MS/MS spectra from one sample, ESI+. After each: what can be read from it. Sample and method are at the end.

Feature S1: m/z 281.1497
87.0442 6 C4H7O2+
96.0808 7 C6H10N+
122.0601 8 C7H8NO+
124.0758 15 C7H10NO+
208.1334 12 C12H18NO2+ loss of C2H3NO2
236.1279 7 C13H18NO3+ loss of CH3NO
253.1550 12 C13H21N2O3+ loss of CO
263.1382 6
264.1227 6 C14H18NO4+ loss of NH3
281.1501 100 C14H21N2O4+ (precursor)
Composition C14H21N2O4+; not identified further. (p = 0.91). Observed at 3.7 min.

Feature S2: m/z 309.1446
124.0758 53 C7H10NO+
138.0913 9 C8H12NO+
166.0862 14 C9H12NO2+
264.1212 17
268.1555 30
273.1507 12
291.1330 37
291.1656 15
292.1136 17
309.1442 100 C15H21N2O5+ (precursor)
Composition C15H21N2O5+; not identified further. (p = 0.98). Observed at 3.7 min.

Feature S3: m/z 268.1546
86.0602 33 C4H8NO+
95.0857 7 C7H11+
123.0806 21 C8H11O+
165.0908 5 C10H13O2+
183.1017 40 C10H15O3+ loss of C4H7NO
223.1443 10
250.1435 13 C14H20NO3+ loss of H2O
250.1809 6
251.1399 24
268.1554 100 C14H22NO4+ (precursor)
Composition C14H22NO4+; not identified further. (p = 0.98). Observed at 3.7 min.

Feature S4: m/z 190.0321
109.0108 22 C6H5S+ loss of C4H3NO
135.0264 10 C8H7S+ loss of C2HNO
135.9979 7
137.0057 100 C7H5OS+ loss of C3H3N
148.0760 6
149.0236 5
162.0374 32 C9H8NS+ loss of CO
163.0214 5 C9H7OS+ loss of HCN
172.0216 10 C10H6NS+ loss of H2O
190.0322 41 C10H8NOS+ (precursor)
Composition C10H8NOS+; not identified further. (p = 0.99). Observed at 3.8 min.

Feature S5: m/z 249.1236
124.0758 15 C7H10NO+
163.0629 12 C9H9NO2+•
176.1074 9 C11H14NO+ loss of C2H3NO2
188.1073 28 C12H14NO+ loss of CH3NO2
190.0868 7 C11H12NO2+ loss of C2H5NO
204.1022 20 C12H14NO2+ loss of CH3NO
207.1134 9 C11H15N2O2+ loss of C2H2O
231.1130 14 C13H15N2O2+ loss of H2O
232.0972 16 C13H14NO3+ loss of NH3
249.1237 100 C13H17N2O3+ (precursor)
Composition C13H17N2O3+; not identified further. (p = 0.99). Observed at 3.8 min.

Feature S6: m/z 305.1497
190.0863 15 C11H12NO2+
232.0971 4 C13H14NO3+ loss of C3H7NO
241.1229 3
259.1388 3
260.1280 4 C15H18NO3+ loss of CH3NO
264.1213 11
287.1376 12
287.1673 3
288.1231 60 C16H18NO4+ loss of NH3
305.1498 100 C16H21N2O4+ (precursor)
Ion formula probably C16H21N2O4+. (p = 0.65). Observed at 3.8 min.

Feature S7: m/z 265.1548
149.1201 11 C10H15N+•
150.0914 11 C9H12NO+
178.1230 7 C11H16NO+ loss of C3H5NO2
204.1385 11 C13H18NO+ loss of CH3NO2
220.1334 14 C13H18NO2+ loss of CH3NO
222.1492 11 C13H20NO2+ loss of HNCO
224.1284 8 C12H18NO3+ loss of C2H3N
247.1441 21 C14H19N2O2+ loss of H2O
248.1285 17 C14H18NO3+ loss of NH3
265.1553 100 C14H21N2O3+ (precursor)
Composition C14H21N2O3+; not identified further. (p = 0.98). Observed at 3.9 min.

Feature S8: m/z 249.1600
133.1012 12 C10H13+
148.0758 6 C9H10NO+
161.1326 10 C12H17+ loss of C2H4N2O2
176.1071 22 C11H14NO+ loss of C3H7NO
188.1070 4 C12H14NO+ loss of C2H7NO
204.1025 6 C12H14NO2+ loss of C2H7N
204.1385 22 C13H18NO+ loss of CH3NO
206.1541 4 C13H20NO+ loss of HNCO
232.1334 12 C14H18NO2+ loss of NH3
249.1609 100 C14H21N2O2+ (precursor)
Composition C14H21N2O2+; not identified further. (p = 1.00). Observed at 3.9 min.

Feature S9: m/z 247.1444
98.0966 33 C6H12N+
150.0551 15 C8H8NO2+ loss of C6H11N
190.1226 7 C12H16NO+ loss of C2H3NO
202.0861 6 C12H12NO2+ loss of C2H7N
202.1234 5 C13H16NO+ loss of CH3NO
204.1386 26 C13H18NO+ loss of HNCO
219.1499 9 C13H19N2O+ loss of CO
229.1351 8
230.1178 4 C14H16NO2+ loss of NH3
247.1455 100 C14H19N2O2+ (precursor)
Composition C14H19N2O2+; not identified further. (p = 0.99). Observed at 3.9 min.

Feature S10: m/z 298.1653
119.0856 8 C9H11+
135.0805 14 C9H11O+
217.1234 6 C14H17O2+ loss of CH7NO3
235.1322 6 C14H19O3+ loss of CH5NO2
245.1171 5 C15H17O3+ loss of 2 H2O + NH3
253.1560 5
263.1280 28 C15H19O4+ loss of H2O + NH3
280.1554 4 C15H22NO4+ loss of H2O
281.1385 100 C15H21O5+ loss of NH3
298.1663 13 C15H24NO5+ (precursor)
Composition C15H24NO5+; not identified further. (p = 1.00). Observed at 3.9 min.

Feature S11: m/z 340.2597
100.1121 38 C6H14N+
114.0915 10 C6H12NO+
196.1697 14 C12H22NO+
209.1651 10 C12H21N2O+
213.1963 36 C12H25N2O+
226.1917 9 C12H24N3O+
305.1390 9
322.2492 76 C18H32N3O2+ loss of H2O
323.1511 12
340.2595 100 C18H34N3O3+ (precursor)
Composition C18H34N3O3+; not identified further. (p = 0.97). Observed at 4.0 min.

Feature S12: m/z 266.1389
154.0499 7 C7H8NO3+
202.1220 7 C13H16NO+ loss of CH2O2 + H2O
206.1175 8 C12H16NO2+ loss of C2H4O2
220.1331 14 C13H18NO2+ loss of CH2O2
221.1365 8
225.1267 6
248.1276 37 C14H18NO3+ loss of H2O
248.1654 10
249.1246 7
266.1396 100 C14H20NO4+ (precursor)
Composition C14H20NO4+; not identified further. (p = 0.98). Observed at 4.0 min.

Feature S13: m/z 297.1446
124.0758 6 C7H10NO+
166.0865 18 C9H12NO2+
193.1703 9
234.1127 5 C13H16NO3+ loss of CH5NO2
235.1922 9
251.1401 12 C13H19N2O3+ loss of CH2O2
252.1226 7 C13H18NO4+ loss of CH3NO
269.1498 33 C13H21N2O4+ loss of CO
280.1184 11 C14H18NO5+ loss of NH3
297.1446 100 C14H21N2O5+ (precursor)
Ion formula probably C14H21N2O5+. (p = 0.67). Observed at 4.1 min.

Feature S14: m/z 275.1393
110.0602 9 C6H8NO+
122.0602 16 C7H8NO+
188.1068 5 C12H14NO+ loss of C3H5NO2
202.1228 4 C13H16NO+ loss of C2H3NO2
230.1179 22 C14H16NO2+ loss of CH3NO
234.1114 4
257.1295 12 C15H17N2O2+ loss of H2O
258.1128 100 C15H16NO3+ loss of NH3
275.1390 84 C15H19N2O3+ (precursor)
Composition C15H19N2O3+; not identified further. (p = 1.00). Observed at 4.1 min.

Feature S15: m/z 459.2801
87.0443 9 C4H7O2+
89.0598 100 C4H9O2+ (*CCOCCO)
133.0860 55 C6H13O3+ (*CCOCCOCCO)
177.1119 10 C8H17O4+ (*CCOCCOCCOCCO)
418.1963 4
441.2035 5
decaethylene glycol, OCCOCCOCCOCCOCCOCCOCCOCCOCCOCCO; C20H42O11, [M+H]+. No standard was run. (p = 0.91). Observed at 4.1 min.
Chance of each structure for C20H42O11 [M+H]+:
  decaethylene glycol, OCCOCCOCCOCCOCCOCCOCCOCCOCCOCCO (0.91)
  none of these (0.09)

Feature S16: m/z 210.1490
86.9559 3
89.0599 4
99.0805 7 C6H11O+
112.0758 11 C6H10NO+ loss of C6H10O
124.0758 26 C7H10NO+ loss of C5H10O
164.1070 4 C10H14NO+ loss of C2H6O
165.0907 3 C10H13O2+ loss of C2H7N
192.1016 5
192.1381 6 C12H18NO+ loss of H2O
210.1489 100 C12H20NO2+ (precursor)
Composition C12H20NO2+; not identified further. (p = 1.00). Observed at 4.1 min.

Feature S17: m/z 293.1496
124.0757 10 C7H10NO+
164.1070 7 C10H14NO+
230.1178 12 C14H16NO2+ loss of CH5NO2
246.1127 6 C14H16NO3+ loss of CH5NO
248.1276 16 C14H18NO3+ loss of CH3NO
252.1224 8 C13H18NO4+ loss of C2H3N
258.1128 28 C15H16NO3+ loss of H2O + NH3
275.1397 48 C15H19N2O3+ loss of H2O
276.1218 11
293.1500 100 C15H21N2O4+ (precursor)
Composition C15H21N2O4+; not identified further. (p = 0.99). Observed at 4.2 min.
Chance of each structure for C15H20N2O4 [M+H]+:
  Bripiodionen, CC(C)C1OC(=C2C(=O)C(CC(N)=O)N=C2O)C=CC1C (0.18)
  Epiderstatin, CC1CC(C)C(O)=NC1=CC(=O)CC1CC(=O)N=C(O)C1 (0.12)
  CC1CC(C)C(O)=C(C(=N)CC2CC(=O)NC(=O)C2)C1=O (0.03)
  none of these (0.67)

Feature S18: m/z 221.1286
96.0809 6 C6H10N+
133.1010 6 C10H13+ loss of C2H4N2O2
161.0961 9 C11H13O+ loss of CH4N2O
162.0913 9 C10H12NO+ loss of C2H5NO
175.1115 6
176.1072 100 C11H14NO+ loss of CH3NO
203.1202 10
204.1021 24 C12H14NO2+ loss of NH3
208.0971 15
221.1294 96 C12H17N2O2+ (precursor)
Composition C12H17N2O2+; not identified further. (p = 0.97). Observed at 4.2 min.

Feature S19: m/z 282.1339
147.1169 38 C11H15+
190.1223 27 C12H16NO+ loss of C2H4O4
191.1071 21 C12H15O2+ loss of C2H5NO3
192.1019 40 C11H14NO2+ loss of C3H6O3
218.1178 66 C13H16NO2+ loss of CH2O2 + H2O
236.1284 28 C13H18NO3+ loss of CH2O2
264.1240 49 C14H18NO4+ loss of H2O
264.1604 33
265.1527 22
282.1342 100 C14H20NO5+ (precursor)
Composition C14H20NO5+; not identified further. (p = 0.99). Observed at 4.2 min.

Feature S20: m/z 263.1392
126.0550 8 C6H8NO2+
176.1073 5 C11H14NO+ loss of C3H5NO2
204.1019 5 C12H14NO2+ loss of C2H5NO
218.1179 6 C13H16NO2+ loss of CH3NO
222.1128 100 C12H16NO3+ loss of C2H3N
245.1280 7 C14H17N2O2+ loss of H2O
246.1123 7 C14H16NO3+ loss of NH3
263.1392 51 C14H19N2O3+ (precursor)
Composition C14H19N2O3+; not identified further. (p = 0.99). Observed at 4.2 min.

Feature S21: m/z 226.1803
93.0700 2 C7H9+
112.1122 5 C7H14N+
121.1012 2 C9H13+
150.1279 5 C10H16N+ loss of C3H8O2
162.0074 2
180.1384 15 C11H18NO+ loss of C2H6O
208.1334 2
208.1698 6 C13H22NO+ loss of H2O
209.1775 3
226.1805 100 C13H24NO2+ (precursor)
Ion C13H24NO2+, likely [M+H]+ of C13H23NO2; structure open. (p = 0.95). Observed at 4.2 min.

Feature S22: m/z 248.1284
121.1013 4 C9H13+
124.0759 3 C7H10NO+
147.1169 18 C11H15+
149.1326 6 C11H17+ loss of C3HNO3
188.1068 5 C12H14NO+ loss of C2H4O2
192.1385 3 C12H18NO+ loss of C2O2
202.1221 8 C13H16NO+ loss of CH2O2
220.1331 5 C13H18NO2+ loss of CO
230.1174 14 C14H16NO2+ loss of H2O
248.1285 100 C14H18NO3+ (precursor)
Composition C14H18NO3+; not identified further. (p = 1.00) May be an in-source fragment of S17. Observed at 4.2 min.

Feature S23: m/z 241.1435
95.0856 100 C7H11+
111.0442 8 C6H7O2+
113.0961 93 C7H13O+
135.1169 9 C10H15+
159.1169 9 C12H15+ loss of CH6O4
177.1274 12 C12H17O+ loss of CH2O2 + H2O
205.1225 12 C13H17O2+ loss of 2 H2O
223.0866 20
223.1316 10
241.1438 22 C13H21O4+ (precursor)
Composition C13H21O4+; not identified further. (p = 0.99). Observed at 4.3 min.

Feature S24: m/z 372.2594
89.0598 100 C4H9O2+
103.0755 14 C5H11O2+
133.0860 68 C6H13O3+
147.1016 17 C7H15O3+
177.1125 16 C8H17O4+
239.1494 13 C10H23O6+
319.1544 13
331.1578 10
337.1645 14
355.2322 18 C16H35O8+ loss of NH3
Ion C16H38NO8+, likely [M+NH4]+ of C16H34O8; structure open. (p = 0.96). Observed at 4.3 min.

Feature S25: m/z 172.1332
81.0701 6 C6H9+ loss of C3H9NO2
83.0857 5 C6H11+ loss of C3H7NO2
95.0856 7 C7H11+ loss of C2H7NO2
109.1012 100 C8H13+ loss of CH5NO2
119.0856 8 C9H11+ loss of 2 H2O + NH3
137.0962 6 C9H13O+ loss of H2O + NH3
155.1067 10 C9H15O2+ loss of NH3
Composition C9H18NO2+; not identified further. (p = 1.00). Observed at 4.3 min.

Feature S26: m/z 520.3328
87.0442 8 C4H7O2+
89.0598 100 C4H9O2+ (*CCOCCO)
133.0860 68 C6H13O3+ (*CCOCCOCCO)
177.1123 19 C8H17O4+ (*CCOCCOCCOCCO)
503.3065 10 C22H47O12+ loss of NH3
C22H46O12, seen as [M+NH4]+. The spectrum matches undecaethylene glycol, OCCOCCOCCOCCOCCOCCOCCOCCOCCOCCOCCO (MSI level 2). Observed at 4.3 min.

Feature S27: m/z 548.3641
87.0442 8 C4H7O2+
89.0598 100 C4H9O2+
107.0702 7 C4H11O3+
131.0702 6 C6H11O3+
133.0861 82 C6H13O3+
177.1122 29 C8H17O4+
358.9557 4
503.3070 17 C22H47O12+ loss of C2H7N
534.5509 4
548.3623 9 C24H54NO12+ (precursor)
Ion C24H54NO12+, likely [M+NH4]+ of C24H50O12; structure open. Likely class: Organooxygen compounds. (p = 0.94). Observed at 4.3 min.
Chance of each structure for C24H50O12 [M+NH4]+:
  CCOCCOCCOCCOCCOCCOCCOCCOCCOCCOCCOCCO (in silico) (0.13)
  none of these (0.87)

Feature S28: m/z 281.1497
133.1012 18 C10H13+
135.0803 15 C9H11O+
161.0962 74 C11H13O+
175.1118 28 C12H15O+
203.1068 29 C13H15O2+ loss of CH6N2O2
217.1220 15
236.1285 41 C13H18NO3+ loss of CH3NO
263.1379 67
264.1228 34 C14H18NO4+ loss of NH3
281.1487 100 C14H21N2O4+ (precursor)
Composition C14H21N2O4+; not identified further. Another ion of the same compound would help confirm this. (p = 0.95). Observed at 4.3 min.

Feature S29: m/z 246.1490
109.1012 5 C8H13+
136.0757 11 C8H10NO+
162.0551 2 C9H8NO2+ loss of C6H12
164.1067 2 C10H14NO+ loss of C5H6O
172.1331 3
173.1173 5
189.0910 4 C12H13O2+ loss of C3H7N
190.0863 3 C11H12NO2+ loss of C4H8
217.0863 2
246.1492 100 C15H20NO2+ (precursor)
Composition C15H20NO2+; not identified further. (p = 1.00). Observed at 4.3 min.

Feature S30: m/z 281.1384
124.0758 12
133.1012 26 C10H13+
161.0962 100 C11H13O+
175.1117 35 C12H15O+
203.1067 35 C13H15O2+ loss of C2H6O3
217.1225 16 C14H17O2+ loss of CH2O2 + H2O
236.1281 26
245.1163 16
263.1334 33
264.1232 38
Ion C15H21O5+, likely [M+H]+ of C15H20O5; structure open. (p = 0.90). Observed at 4.3 min.

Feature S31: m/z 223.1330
97.0649 32 C6H9O+
109.0649 79 C7H9O+
135.1169 40 C10H15+ loss of C3H4O3
145.1013 20 C11H13+ loss of C2H6O3
159.1169 27 C12H15+ loss of CH2O2 + H2O
163.1118 46 C11H15O+ loss of C2H4O2
177.1274 31 C12H17O+ loss of CH2O2
178.1228 21
205.1214 48
223.1338 100 C13H19O3+ (precursor)
Composition C13H19O3+; not identified further. (p = 1.00). Observed at 4.3 min.

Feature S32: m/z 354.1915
191.1070 18 C12H15O2+
219.1020 20 C13H15O3+
229.1580 22 C16H21O+
243.1021 19 C15H15O3+
255.1389 25 C17H19O2+ loss of CH9NO4
273.1490 36 C17H21O3+ loss of CH7NO3
301.1435 57 C18H21O4+ loss of 2 H2O + NH3
319.1548 92 C18H23O5+ loss of H2O + NH3
337.1303 33
337.1655 100 C18H25O6+ loss of NH3
Composition C18H28NO6+; not identified further. (p = 1.00). Observed at 4.4 min.

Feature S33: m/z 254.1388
137.0962 45 C9H13O+
137.1325 42 C10H17+
163.1117 91 C11H15O+ loss of C2H5NO3
165.1274 74 C11H17O+ loss of C2H3NO3
180.1382 43 C11H18NO+ loss of C2H2O3
191.1065 38 C12H15O2+ loss of CH5NO2
209.1157 26
236.1283 51 C13H18NO3+ loss of H2O
237.1104 24
254.1393 100 C13H20NO4+ (precursor)
Composition C13H20NO4+; not identified further. (p = 0.99). Observed at 4.4 min.

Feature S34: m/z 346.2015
124.1121 6 C8H14N+
185.0966 3 C13H13O+
217.1230 3 C14H17O2+
231.1026 3 C14H15O3+
245.1171 22 C15H17O3+
305.1497 10
328.1922 4 C20H26NO3+ loss of H2O
328.2279 10
329.1529 3
346.2015 100 C20H28NO4+ (precursor)
Composition C20H28NO4+; not identified further. (p = 0.97). Observed at 4.4 min.

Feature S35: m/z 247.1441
98.0966 7 C6H12N+
161.1076 4 C10H13N2+ loss of C4H6O2
187.1117 9 C13H15O+ loss of CH4N2O
188.1071 9 C12H14NO+ loss of C2H5NO
202.0866 4 C12H12NO2+ loss of C2H7N
202.1229 10 C13H16NO+ loss of CH3NO
204.1387 6 C13H18NO+ loss of HNCO
229.1369 6
230.1180 30 C14H16NO2+ loss of NH3
247.1447 100 C14H19N2O2+ (precursor)
Composition C14H19N2O2+; not identified further. May be an in-source fragment. (p = 0.99). Observed at 4.4 min.

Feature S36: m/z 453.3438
96.0808 12 C6H10N+
113.1075 6 C6H13N2+
114.0915 32 C6H12NO+
209.1651 39 C12H21N2O+
226.1917 9 C12H24N3O+
227.1756 5 C12H23N2O2+
228.1599 9 C12H22NO3+
322.2492 35 C18H32N3O2+
435.3335 71 C24H43N4O3+ loss of H2O
453.3440 100 C24H45N4O4+ (precursor)
Composition C24H45N4O4+; not identified further. (p = 0.99). Observed at 4.5 min.

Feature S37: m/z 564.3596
87.0442 14 C4H7O2+
89.0599 100 C4H9O2+ (*CCOCCO)
131.0704 4 C6H11O3+
133.0861 73 C6H13O3+ (*CCOCCOCCO)
177.1125 19 C8H17O4+ (*CCOCCOCCOCCO)
221.1393 5 C10H21O5+ (*CCOCCOCCOCCOCCO)
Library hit: dodecaethylene glycol; C24H50O13; [M+NH4]+; OCCOCCOCCOCCOCCOCCOCCOCCOCCOCCOCCOCCO. Observed at 4.5 min.

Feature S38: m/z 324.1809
180.1386 79 C11H18NO+
196.1338 14 C11H18NO2+
254.1758 20 C14H24NO3+ loss of C3H2O2
256.1911 100
292.1548 16 C16H22NO4+ loss of CH4O
306.1353 12
306.1725 14
307.1259 14
307.1556 18
324.1856 66
Ion formula probably C17H26NO5+. (p = 0.70). Observed at 4.6 min.

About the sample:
Source given for the study: environmental samples
Mass spectrometer: Q Exactive
Study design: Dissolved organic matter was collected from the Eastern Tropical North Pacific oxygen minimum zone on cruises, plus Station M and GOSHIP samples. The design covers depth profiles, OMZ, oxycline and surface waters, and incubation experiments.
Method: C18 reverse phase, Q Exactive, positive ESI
Extract: solid phase extraction (PPL), methanol
Material: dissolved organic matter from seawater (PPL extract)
Dataset: Lab ETNP 2017 and 2018
Repository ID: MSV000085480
